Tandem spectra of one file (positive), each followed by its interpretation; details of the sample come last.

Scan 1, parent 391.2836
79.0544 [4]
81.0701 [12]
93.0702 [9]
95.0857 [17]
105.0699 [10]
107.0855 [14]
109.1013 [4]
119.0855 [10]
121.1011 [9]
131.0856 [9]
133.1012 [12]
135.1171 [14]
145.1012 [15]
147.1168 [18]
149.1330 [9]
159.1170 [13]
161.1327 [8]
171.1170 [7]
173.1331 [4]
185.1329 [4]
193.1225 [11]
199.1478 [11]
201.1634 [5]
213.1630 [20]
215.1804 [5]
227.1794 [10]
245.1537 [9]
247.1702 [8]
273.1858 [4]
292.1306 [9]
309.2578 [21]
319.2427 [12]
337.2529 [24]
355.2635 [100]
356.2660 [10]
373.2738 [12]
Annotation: Level 2: cholic acid | C24H40O5 | [M+H-H2O]+ | CC(CCC(=O)O)C1CCC2C3C(O)CC4CC(O)CCC4(C)C3CC(O)C12C. (Lipids and lipid-like molecules / Steroids and steroid derivatives). Eluted at 4.2 min.
Fragment ions: 81.0701 = C6H9+ | 93.0702 = C7H9+ | 95.0857 = C7H11+ | 105.0699 = C8H9+ | 107.0855 = C8H11+ | 109.1013 = C8H13+ | 119.0855 = C9H11+ | 121.1011 = C9H13+ | 131.0856 = C10H11+ | 133.1012 = C10H13+ | 135.1171 = C10H15+ | 145.1012 = C11H13+ | 147.1168 = C11H15+ | 149.1330 = C11H17+ | 159.1170 = C12H15+ | 161.1327 = C12H17+ | 171.1170 = C13H15+ | 173.1331 = C13H17+ | 185.1329 = C14H17+ | 193.1225 = C12H17O2+ | 199.1478 = C15H19+ | 201.1634 = C15H21+ | 213.1630 = C16H21+ | 215.1804 = C16H23+ | 227.1794 = C17H23+ | 245.1537 = C16H21O2+ | 247.1702 = C16H23O2+ | 309.2578 = C23H33+ | 319.2427 = C24H31+ | 337.2529 = C24H33O+ | 355.2635 = C24H35O2+ | 373.2738 = C24H37O3+

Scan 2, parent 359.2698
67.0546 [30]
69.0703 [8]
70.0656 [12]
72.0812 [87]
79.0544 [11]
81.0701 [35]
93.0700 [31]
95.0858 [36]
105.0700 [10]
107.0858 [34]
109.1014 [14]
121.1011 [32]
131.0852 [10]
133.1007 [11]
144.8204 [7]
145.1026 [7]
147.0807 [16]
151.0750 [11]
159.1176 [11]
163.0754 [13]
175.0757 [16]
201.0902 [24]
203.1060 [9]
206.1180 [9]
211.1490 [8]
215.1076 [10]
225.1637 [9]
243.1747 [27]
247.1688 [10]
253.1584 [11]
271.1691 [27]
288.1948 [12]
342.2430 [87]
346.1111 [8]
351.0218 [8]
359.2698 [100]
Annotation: Best ion formula, uncertain: C22H35N2O2+. (p = 0.76). Eluted at 4.3 min.
Fragment ions: 67.0546 = C5H7+ | 69.0703 = C5H9+ | 70.0656 = C4H8N+ | 72.0812 = C4H10N+ | 79.0544 = C6H7+ | 81.0701 = C6H9+ | 93.0700 = C7H9+ | 95.0858 = C7H11+ | 105.0700 = C8H9+ | 107.0858 = C8H11+ | 109.1014 = C8H13+ | 121.1011 = C9H13+ | 131.0852 = C10H11+ | 133.1007 = C10H13+ | 147.0807 = C10H11O+ | 151.0750 = C9H11O2+ | 159.1176 = C12H15+ | 163.0754 = C10H11O2+ | 175.0757 = C11H11O2+ | 201.0902 = C13H13O2+ | 203.1060 = C13H15O2+ | 206.1180 = C12H16NO2+ | 211.1490 = C16H19+ | 215.1076 = C14H15O2+ | 225.1637 = C17H21+ | 243.1747 = C17H23O+ | 247.1688 = C16H23O2+ | 271.1691 = C18H23O2+ | 288.1948 = C18H26NO2+ | 342.2430 = C22H32NO2+ | 359.2698 = C22H35N2O2+ (precursor)

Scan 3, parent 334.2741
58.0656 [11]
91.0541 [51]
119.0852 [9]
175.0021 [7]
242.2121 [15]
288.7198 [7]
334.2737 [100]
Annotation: Likely formula C21H36NO2 ([M]+, ion C21H36NO2+). Class: Benzene and substituted derivatives. (p = 0.96). Eluted at 4.5 min.
Structure candidates for C21H36NO2 [M]+, most likely first: C[N+](C)(CCCCCCCCCCCC(=O)O)Cc1ccccc1 (in silico): 0.20 | something else: 0.80
Fragment ions: 58.0656 = C3H8N+ | 91.0541 = C7H7+ | 119.0852 = C9H11+ | 242.2121 = C14H28NO2+ | 334.2737 = C21H36NO2+ (precursor)

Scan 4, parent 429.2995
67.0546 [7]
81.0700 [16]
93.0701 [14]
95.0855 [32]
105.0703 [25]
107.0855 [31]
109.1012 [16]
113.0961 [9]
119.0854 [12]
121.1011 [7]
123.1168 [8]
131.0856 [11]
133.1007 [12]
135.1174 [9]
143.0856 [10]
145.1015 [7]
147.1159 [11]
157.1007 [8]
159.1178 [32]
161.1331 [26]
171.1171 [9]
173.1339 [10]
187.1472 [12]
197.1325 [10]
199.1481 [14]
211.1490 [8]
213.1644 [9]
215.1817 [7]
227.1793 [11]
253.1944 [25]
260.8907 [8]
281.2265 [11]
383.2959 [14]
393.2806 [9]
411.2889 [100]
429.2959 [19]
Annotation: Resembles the [M+H]+ spectrum of 9-acetyl-17-hydroxy-10,14-dimethyl-20-oxahexacyclo[11.9.0.0<2,10>.0<4,9>.0<14, 19>.0<19,21>]docosane (CC(=O)C12CCCCC1CC1C3CC4OC45CC(O)CCC5(C)C3CCC12C, m/z 387.2894); the precursor differs by +C2H2O. Likely C27H40O4, observed as [M+H]+. The scaffold is a hypothesis. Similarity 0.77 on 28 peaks. Eluted at 4.6 min.
Fragment ions: 67.0546 = C5H7+ | 81.0700 = C6H9+ | 93.0701 = C7H9+ | 95.0855 = C7H11+ | 105.0703 = C8H9+ | 107.0855 = C8H11+ | 109.1012 = C8H13+ | 119.0854 = C9H11+ | 121.1011 = C9H13+ | 131.0856 = C10H11+ | 133.1007 = C10H13+ | 135.1174 = C10H15+ | 143.0856 = C11H11+ | 145.1015 = C11H13+ | 157.1007 = C12H13+ | 159.1178 = C12H15+ | 161.1331 = C12H17+ | 171.1171 = C13H15+ | 197.1325 = C15H17+ | 199.1481 = C15H19+ | 211.1490 = C16H19+ | 213.1644 = C16H21+ | 227.1793 = C17H23+ | 393.2806 = C27H37O2+ | 411.2889 = C27H39O3+ | 429.2959 = C27H41O4+ (precursor)

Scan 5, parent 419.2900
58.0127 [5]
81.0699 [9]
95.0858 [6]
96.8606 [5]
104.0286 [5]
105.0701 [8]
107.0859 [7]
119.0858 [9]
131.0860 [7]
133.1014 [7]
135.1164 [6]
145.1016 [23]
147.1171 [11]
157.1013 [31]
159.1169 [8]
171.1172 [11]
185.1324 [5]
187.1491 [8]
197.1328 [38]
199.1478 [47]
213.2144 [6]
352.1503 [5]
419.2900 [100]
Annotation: Composition C24H39N2O4+; not identified further. (p = 0.99). Eluted at 4.8 min.
Structure candidates for C24H38N2O4 [M+H]+, most likely first: CC(CCC(=O)O)C1CCC2C3C(CC(O)C12C)C1(C)CCC(O)CC1CC31N=N1: 0.15 | CC(CCC(=O)O)C1CCC2C3CCC4CC(=NO)CCC4(C)C3CC(=NO)C12C: 0.05 | something else: 0.80
Fragment ions: 81.0699 = C6H9+ | 95.0858 = C7H11+ | 105.0701 = C8H9+ | 107.0859 = C8H11+ | 119.0858 = C9H11+ | 131.0860 = C10H11+ | 133.1014 = C10H13+ | 135.1164 = C10H15+ | 145.1016 = C11H13+ | 147.1171 = C11H15+ | 157.1013 = C12H13+ | 159.1169 = C12H15+ | 171.1172 = C13H15+ | 185.1324 = C14H17+ | 187.1491 = C14H19+ | 197.1328 = C15H17+ | 199.1478 = C15H19+ | 419.2900 = C24H39N2O4+ (precursor)

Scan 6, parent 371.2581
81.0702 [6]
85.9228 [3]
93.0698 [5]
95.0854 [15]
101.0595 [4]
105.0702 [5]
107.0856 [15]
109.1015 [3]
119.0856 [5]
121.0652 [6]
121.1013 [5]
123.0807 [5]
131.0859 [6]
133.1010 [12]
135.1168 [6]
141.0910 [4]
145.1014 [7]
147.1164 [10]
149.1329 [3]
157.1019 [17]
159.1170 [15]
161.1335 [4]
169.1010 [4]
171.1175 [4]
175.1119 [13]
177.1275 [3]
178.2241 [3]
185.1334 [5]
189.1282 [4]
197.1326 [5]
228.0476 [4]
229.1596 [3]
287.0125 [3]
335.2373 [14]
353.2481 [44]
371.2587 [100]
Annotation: Level 3: related to the [M+H-H2O]+ ion of 9-acetyl-17-hydroxy-10,14-dimethyl-20-oxahexacyclo[11.9.0.0<2,10>.0<4,9>.0<14, 19>.0<19,21>]docosane, CC(=O)C12CCCCC1CC1C3CC4OC45CC(O)CCC5(C)C3CCC12C, with +O -CH2 (+1.9793 Da). That gives C24H35O3+. The link is tentative. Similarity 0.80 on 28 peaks. Eluted at 4.9 min.
Fragment ions: 81.0702 = C6H9+ | 93.0698 = C7H9+ | 95.0854 = C7H11+ | 105.0702 = C8H9+ | 107.0856 = C8H11+ | 109.1015 = C8H13+ | 119.0856 = C9H11+ | 121.0652 = C8H9O+ | 121.1013 = C9H13+ | 123.0807 = C8H11O+ | 131.0859 = C10H11+ | 133.1010 = C10H13+ | 135.1168 = C10H15+ | 145.1014 = C11H13+ | 147.1164 = C11H15+ | 149.1329 = C11H17+ | 157.1019 = C12H13+ | 159.1170 = C12H15+ | 161.1335 = C12H17+ | 169.1010 = C13H13+ | 171.1175 = C13H15+ | 175.1119 = C12H15O+ | 177.1275 = C12H17O+ | 185.1334 = C14H17+ | 189.1282 = C13H17O+ | 197.1326 = C15H17+ | 229.1596 = C16H21O+ | 335.2373 = C24H31O+ | 353.2481 = C24H33O2+ | 371.2587 = C24H35O3+ (precursor)

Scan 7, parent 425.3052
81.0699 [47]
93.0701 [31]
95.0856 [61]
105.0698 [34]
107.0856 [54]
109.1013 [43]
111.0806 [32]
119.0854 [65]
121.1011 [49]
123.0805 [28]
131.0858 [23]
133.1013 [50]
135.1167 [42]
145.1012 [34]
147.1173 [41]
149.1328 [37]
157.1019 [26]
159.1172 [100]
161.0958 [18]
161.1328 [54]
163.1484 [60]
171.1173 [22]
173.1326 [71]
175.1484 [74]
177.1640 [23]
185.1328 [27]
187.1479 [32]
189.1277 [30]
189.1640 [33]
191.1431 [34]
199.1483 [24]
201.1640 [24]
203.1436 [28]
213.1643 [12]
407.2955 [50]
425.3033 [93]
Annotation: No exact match. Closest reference: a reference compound, CC1(C(=O)O)CCC2(C)CCC3(C)C(=C2C1)CC(=O)C1C2(C)CCC(=O)C(C)(C)C2CCC13C ([M+H]+ 469.3312), shifted by -44.0262 (-C2H4O). Likely C28H40O3, observed as [M+H]+. Treat the relationship as a lead only. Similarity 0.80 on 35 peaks. Eluted at 4.9 min.
Fragment ions: 81.0699 = C6H9+ | 93.0701 = C7H9+ | 95.0856 = C7H11+ | 105.0698 = C8H9+ | 107.0856 = C8H11+ | 109.1013 = C8H13+ | 119.0854 = C9H11+ | 121.1011 = C9H13+ | 123.0805 = C8H11O+ | 131.0858 = C10H11+ | 133.1013 = C10H13+ | 135.1167 = C10H15+ | 145.1012 = C11H13+ | 147.1173 = C11H15+ | 149.1328 = C11H17+ | 157.1019 = C12H13+ | 159.1172 = C12H15+ | 161.0958 = C11H13O+ | 161.1328 = C12H17+ | 163.1484 = C12H19+ | 171.1173 = C13H15+ | 173.1326 = C13H17+ | 175.1484 = C13H19+ | 177.1640 = C13H21+ | 187.1479 = C14H19+ | 189.1640 = C14H21+ | 199.1483 = C15H19+ | 407.2955 = C28H39O2+ | 425.3033 = C28H41O3+ (precursor)

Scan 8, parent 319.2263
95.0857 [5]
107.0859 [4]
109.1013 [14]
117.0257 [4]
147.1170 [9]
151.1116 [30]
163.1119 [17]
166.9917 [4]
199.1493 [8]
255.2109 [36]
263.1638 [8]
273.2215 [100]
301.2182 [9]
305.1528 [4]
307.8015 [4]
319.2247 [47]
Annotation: Likely formula C20H30O3 ([M+H]+, ion C20H31O3+). Class: Prenol lipids. (p = 0.74). Eluted at 5.1 min.
Structure candidates, most likely first: Isosteviol, CC12CCC3C(CCC4C(C)(C(=O)O)CCCC34C)(CC1=O)C2 as [M+H]+: 0.12 | Steviol, C=C1CC23CCC4C(C)(C(=O)O)CCCC4(C)C2CCC1(O)C3 as [M+H]+: 0.09 | C=C1CCC2C(C)(C(=O)O)CCCC2(C)C1CCC(=CCO)CO as [M+H-H2O]+: 0.07 | CC(C)C1=CC2(O)CCC3C(C)(C)CCCC34C(=O)OC24CC1 as [M+H]+: 0.05 | something else: 0.67
Fragment ions: 95.0857 = C7H11+ | 107.0859 = C8H11+ | 109.1013 = C8H13+ | 147.1170 = C11H15+ | 151.1116 = C10H15O+ | 163.1119 = C11H15O+ | 199.1493 = C15H19+ | 255.2109 = C19H27+ | 263.1638 = C16H23O3+ | 273.2215 = C19H29O+ | 319.2247 = C20H31O3+ (precursor)

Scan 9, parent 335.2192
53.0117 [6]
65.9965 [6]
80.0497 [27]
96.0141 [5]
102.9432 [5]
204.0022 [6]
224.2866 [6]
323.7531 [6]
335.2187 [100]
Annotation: Unassigned. Eluted at 5.1 min.

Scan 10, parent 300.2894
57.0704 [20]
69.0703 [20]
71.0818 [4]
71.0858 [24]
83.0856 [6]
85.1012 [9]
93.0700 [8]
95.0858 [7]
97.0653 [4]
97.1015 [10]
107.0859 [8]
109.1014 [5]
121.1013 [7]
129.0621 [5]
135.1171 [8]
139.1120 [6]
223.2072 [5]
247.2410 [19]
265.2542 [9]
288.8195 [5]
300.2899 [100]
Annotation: Composition C18H38NO2+; not identified further. Class: Fatty Acyls. (p = 0.99). Eluted at 5.1 min.
Fragment ions: 57.0704 = C4H9+ | 69.0703 = C5H9+ | 71.0858 = C5H11+ | 83.0856 = C6H11+ | 85.1012 = C6H13+ | 93.0700 = C7H9+ | 95.0858 = C7H11+ | 97.0653 = C6H9O+ | 97.1015 = C7H13+ | 107.0859 = C8H11+ | 109.1014 = C8H13+ | 121.1013 = C9H13+ | 135.1171 = C10H15+ | 139.1120 = C9H15O+ | 265.2542 = C18H33O+ | 300.2899 = C18H38NO2+ (precursor)

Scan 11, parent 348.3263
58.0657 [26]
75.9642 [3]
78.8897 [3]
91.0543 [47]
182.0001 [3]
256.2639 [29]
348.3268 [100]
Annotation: Composition C23H42NO+; not identified further. Class: Benzene and substituted derivatives. (p = 1.00). Eluted at 5.1 min.
Fragment ions: 58.0657 = C3H8N+ | 91.0543 = C7H7+ | 256.2639 = C16H34NO+ | 348.3268 = C23H42NO+ (precursor)

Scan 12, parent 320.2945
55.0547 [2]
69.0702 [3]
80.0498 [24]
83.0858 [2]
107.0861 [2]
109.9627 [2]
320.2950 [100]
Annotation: Likely formula C21H38NO ([M]+, ion C21H38NO+). Class: Pyridines and derivatives. (p = 0.84). Eluted at 5.2 min.
Structure candidates for C21H38NO [M]+, most likely first: 16-pyridin-1-ium-1-ylhexadecan-1-ol, OCCCCCCCCCCCCCCCC[n+]1ccccc1: 0.16 | something else: 0.84
Fragment ions: 55.0547 = C4H7+ | 69.0702 = C5H9+ | 80.0498 = C5H6N+ | 83.0858 = C6H11+ | 107.0861 = C8H11+ | 320.2950 = C21H38NO+ (precursor)

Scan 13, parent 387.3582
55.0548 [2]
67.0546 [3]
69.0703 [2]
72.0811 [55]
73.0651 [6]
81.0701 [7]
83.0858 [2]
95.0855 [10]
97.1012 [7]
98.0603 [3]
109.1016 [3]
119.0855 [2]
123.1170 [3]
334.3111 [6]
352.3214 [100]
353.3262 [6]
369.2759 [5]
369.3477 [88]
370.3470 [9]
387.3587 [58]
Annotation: Likely formula C22H46N2O3 ([M+H]+, ion C22H47N2O3+). (p = 0.99). Eluted at 5.2 min.
Structure candidates for C22H46N2O3 [M+H]+, most likely first: CCCCCCCCC(O)C(O)CCCCCCCC(=O)NCCCCN (in silico): 0.11 | something else: 0.89
Fragment ions: 72.0811 = C4H10N+ | 73.0651 = C4H9O+ | 81.0701 = C6H9+ | 95.0855 = C7H11+ | 97.1012 = C7H13+ | 334.3111 = C22H40NO+ | 352.3214 = C22H42NO2+ | 369.3477 = C22H45N2O2+ | 387.3587 = C22H47N2O3+ (precursor)

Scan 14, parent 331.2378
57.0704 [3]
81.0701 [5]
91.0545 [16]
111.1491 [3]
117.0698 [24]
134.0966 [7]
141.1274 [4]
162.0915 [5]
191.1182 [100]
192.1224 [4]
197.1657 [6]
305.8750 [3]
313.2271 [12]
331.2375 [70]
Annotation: Composition C20H31N2O2+; not identified further. (p = 0.96). Eluted at 5.3 min.
Fragment ions: 81.0701 = C6H9+ | 91.0545 = C7H7+ | 117.0698 = C9H9+ | 134.0966 = C9H12N+ | 162.0915 = C10H12NO+ | 191.1182 = C11H15N2O+ | 197.1657 = C11H21N2O+ | 313.2271 = C20H29N2O+ | 331.2375 = C20H31N2O2+ (precursor)

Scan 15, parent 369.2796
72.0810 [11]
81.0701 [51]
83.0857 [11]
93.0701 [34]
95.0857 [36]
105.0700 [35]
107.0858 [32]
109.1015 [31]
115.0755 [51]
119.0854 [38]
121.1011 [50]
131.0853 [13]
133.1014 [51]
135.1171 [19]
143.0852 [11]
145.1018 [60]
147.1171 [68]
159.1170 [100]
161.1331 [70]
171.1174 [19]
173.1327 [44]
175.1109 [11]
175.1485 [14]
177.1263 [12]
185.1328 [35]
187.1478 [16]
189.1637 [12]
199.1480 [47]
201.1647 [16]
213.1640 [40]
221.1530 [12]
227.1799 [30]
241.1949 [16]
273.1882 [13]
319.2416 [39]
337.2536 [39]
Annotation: No confident match or formula. Eluted at 5.3 min.

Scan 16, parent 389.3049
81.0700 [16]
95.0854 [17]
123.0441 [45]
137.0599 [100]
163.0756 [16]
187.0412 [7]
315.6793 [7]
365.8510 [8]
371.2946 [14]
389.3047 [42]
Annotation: Composition C25H41O3+; not identified further. (p = 0.99). Eluted at 5.9 min.
Fragment ions: 81.0700 = C6H9+ | 95.0854 = C7H11+ | 123.0441 = C7H7O2+ | 137.0599 = C8H9O2+ | 163.0756 = C10H11O2+ | 371.2946 = C25H39O2+ | 389.3047 = C25H41O3+ (precursor)

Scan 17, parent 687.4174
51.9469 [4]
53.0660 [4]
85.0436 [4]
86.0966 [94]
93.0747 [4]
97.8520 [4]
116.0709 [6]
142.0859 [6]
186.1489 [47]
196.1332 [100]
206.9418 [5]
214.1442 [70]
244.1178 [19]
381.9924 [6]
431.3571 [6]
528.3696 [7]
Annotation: Likely formula C33H55N3O11 ([M+NH4]+, ion C33H59N4O11+). Class: Peptidomimetics. (p = 0.92). Eluted at 6.1 min.
Structure candidates for C33H55N3O11 [M+NH4]+, most likely first: CC(C)C1OC(=O)C(C(C)C)N(C)C(=O)C(C(C)C)OC(=O)C(C(C)C(=O)O)N(C)C(=O)C(C(C)C)OC(=O)C(C(C)C)N(C)C1=O (in silico): 0.20 | CC(C)C1OC(=O)C(C(C)C)N(C)C(=O)C(C(C)C)OC(=O)C(C(C)C)N(C)C(=O)C(C(C)C(=O)O)OC(=O)C(C(C)C)N(C)C1=O (in silico): 0.03 | something else: 0.77
Fragment ions: 86.0966 = C5H12N+ | 116.0709 = C5H10NO2+ | 142.0859 = C7H12NO2+ | 186.1489 = C10H20NO2+ | 196.1332 = C11H18NO2+ | 214.1442 = C11H20NO3+ | 244.1178 = C11H18NO5+ | 528.3696 = C32H50NO5+

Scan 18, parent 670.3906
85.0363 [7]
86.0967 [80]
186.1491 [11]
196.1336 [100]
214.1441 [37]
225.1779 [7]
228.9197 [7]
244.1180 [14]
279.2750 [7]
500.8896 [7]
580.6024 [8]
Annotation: Likely formula C33H55N3O11 ([M+H]+, ion C33H56N3O11+). Class: Peptidomimetics. (p = 0.90). Eluted at 6.1 min.
Structure candidates for C33H55N3O11 [M+H]+, most likely first: CC(C)C1OC(=O)C(C(C)C)N(C)C(=O)C(C(C)C)OC(=O)C(C(C)C(=O)O)N(C)C(=O)C(C(C)C)OC(=O)C(C(C)C)N(C)C1=O (in silico): 0.18 | something else: 0.82
Fragment ions: 86.0967 = C5H12N+ | 186.1491 = C10H20NO2+ | 196.1336 = C11H18NO2+ | 214.1441 = C11H20NO3+ | 244.1180 = C11H18NO5+

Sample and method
Organism or sample type: Mus musculus
Instrument: Q Exactive
Preparation in this study: Fecal pellets extracted in 50% methanol with bead homogenization, dried and resuspended in 50% methanol with sulfadimethoxine. Injected 5 uL on a C18 Kinetex column, water/acetonitrile with formic acid, Q Exactive positive mode DDA.
Strain: C57BL/6N
Treatment: vehicle (borate-buffered saline)
Time: day -1
Social defeat: SD
Material: feces
Latitude and longitude as deposited: 40.10 N, 107.25 W
Method: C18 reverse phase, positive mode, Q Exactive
Setting: chronic disruption of rhythms
Dataset: ONR Primary - Stool
